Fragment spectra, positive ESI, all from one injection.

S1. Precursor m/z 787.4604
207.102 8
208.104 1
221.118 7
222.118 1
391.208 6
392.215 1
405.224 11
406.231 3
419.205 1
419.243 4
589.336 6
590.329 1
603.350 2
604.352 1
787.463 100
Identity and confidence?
Composition C42H68NaO12+; not identified further. Likely class: Macrolides and analogues. Confidence 0.96. RT 308 s.

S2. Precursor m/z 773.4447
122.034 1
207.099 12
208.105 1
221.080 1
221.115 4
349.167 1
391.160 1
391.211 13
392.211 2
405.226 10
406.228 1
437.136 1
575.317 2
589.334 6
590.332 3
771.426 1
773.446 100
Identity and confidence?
C41H66O12, seen as [M+Na]+; assigned to Monactin, CCC1CC2CCC(O2)C(C)C(=O)OC(C)CC2CCC(O2)C(C)C(=O)OC(C)CC2CCC(O2)C(C)C(=O)OC(C)CC2CCC(O2)C(C)C(=O)O1. Likely class: Macrolides and analogues. Confidence 0.98. RT 306 s.
Ranked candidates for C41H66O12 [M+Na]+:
98% Monactin, CCC1CC2CCC(O2)C(C)C(=O)OC(C)CC2CCC(O2)C(C)C(=O)OC(C)CC2CCC(O2)C(C)C(=O)OC(C)CC2CCC(O2)C(C)C(=O)O1
2% none of these

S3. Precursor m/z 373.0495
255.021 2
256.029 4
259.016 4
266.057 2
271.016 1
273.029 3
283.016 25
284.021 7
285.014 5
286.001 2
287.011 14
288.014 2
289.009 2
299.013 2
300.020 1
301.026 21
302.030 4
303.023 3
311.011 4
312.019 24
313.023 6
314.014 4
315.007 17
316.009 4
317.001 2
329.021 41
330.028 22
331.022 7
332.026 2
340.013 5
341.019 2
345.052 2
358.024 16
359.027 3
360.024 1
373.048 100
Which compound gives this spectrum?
C19H14ClO6+; most likely C19H13ClO6 as [M+H]+. No structure assigned. Likely class: Benzopyrans. Confidence 0.97. RT 221 s.
Ranked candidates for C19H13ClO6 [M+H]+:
30% COc1c(Cl)ccc2oc3cc4c(c(OC)c3c(=O)c12)C1C=COC1O4
3% COc1cc2oc3ccc(Cl)c(OC)c3c(=O)c2c2c1C1C=COC1O2 (in silico)
67% none of these

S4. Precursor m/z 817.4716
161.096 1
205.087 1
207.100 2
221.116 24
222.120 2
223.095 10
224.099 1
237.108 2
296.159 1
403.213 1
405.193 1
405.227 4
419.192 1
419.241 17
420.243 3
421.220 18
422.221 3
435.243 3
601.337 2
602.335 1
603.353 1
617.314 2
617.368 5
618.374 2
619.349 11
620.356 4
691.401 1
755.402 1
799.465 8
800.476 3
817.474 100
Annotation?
C43H70NaO13+; most likely C43H70O13 as [M+Na]+. No structure assigned. Confidence 0.94. RT 264 s.

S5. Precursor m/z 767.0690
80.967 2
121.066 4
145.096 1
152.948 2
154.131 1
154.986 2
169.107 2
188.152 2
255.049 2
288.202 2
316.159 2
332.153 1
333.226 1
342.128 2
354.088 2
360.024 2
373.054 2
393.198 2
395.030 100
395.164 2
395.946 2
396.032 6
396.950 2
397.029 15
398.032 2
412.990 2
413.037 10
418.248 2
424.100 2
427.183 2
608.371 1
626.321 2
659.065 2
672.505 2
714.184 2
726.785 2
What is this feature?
C38H26Cl2NaO12+; most likely C19H13ClO6 as [2M+Na]+. No structure assigned. Likely class: Benzopyrans. This ion alone may not settle the call. Confidence 0.90. RT 223 s.

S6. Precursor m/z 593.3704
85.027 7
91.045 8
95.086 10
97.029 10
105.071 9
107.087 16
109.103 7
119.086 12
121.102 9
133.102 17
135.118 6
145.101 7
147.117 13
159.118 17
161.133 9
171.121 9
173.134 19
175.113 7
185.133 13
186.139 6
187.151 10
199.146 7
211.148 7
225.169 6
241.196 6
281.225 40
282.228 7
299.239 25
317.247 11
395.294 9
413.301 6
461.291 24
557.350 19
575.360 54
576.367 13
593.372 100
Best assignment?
C33H53O9+; most likely C33H52O9 as [M+H]+. No structure assigned. Confidence 0.94. RT 194 s.

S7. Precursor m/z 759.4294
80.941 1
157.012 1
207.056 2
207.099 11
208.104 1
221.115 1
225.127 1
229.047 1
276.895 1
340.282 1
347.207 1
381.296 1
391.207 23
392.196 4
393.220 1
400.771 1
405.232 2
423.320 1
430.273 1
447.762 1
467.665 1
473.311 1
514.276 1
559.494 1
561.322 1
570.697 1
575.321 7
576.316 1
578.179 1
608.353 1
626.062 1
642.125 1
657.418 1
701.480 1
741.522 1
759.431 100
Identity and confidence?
Composition C40H64NaO12+; not identified further. Likely class: Macrolides and analogues. Confidence 1.00. RT 295 s.

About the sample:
MS platform: Maxis II HD Bruker q-TOF
Sample metadata: run type: standard
Title: NIH NPAC ACONN Natural Products 2179 Standards analyzed by untargeted LC-MS/MS in positive ion mode part 2
Repository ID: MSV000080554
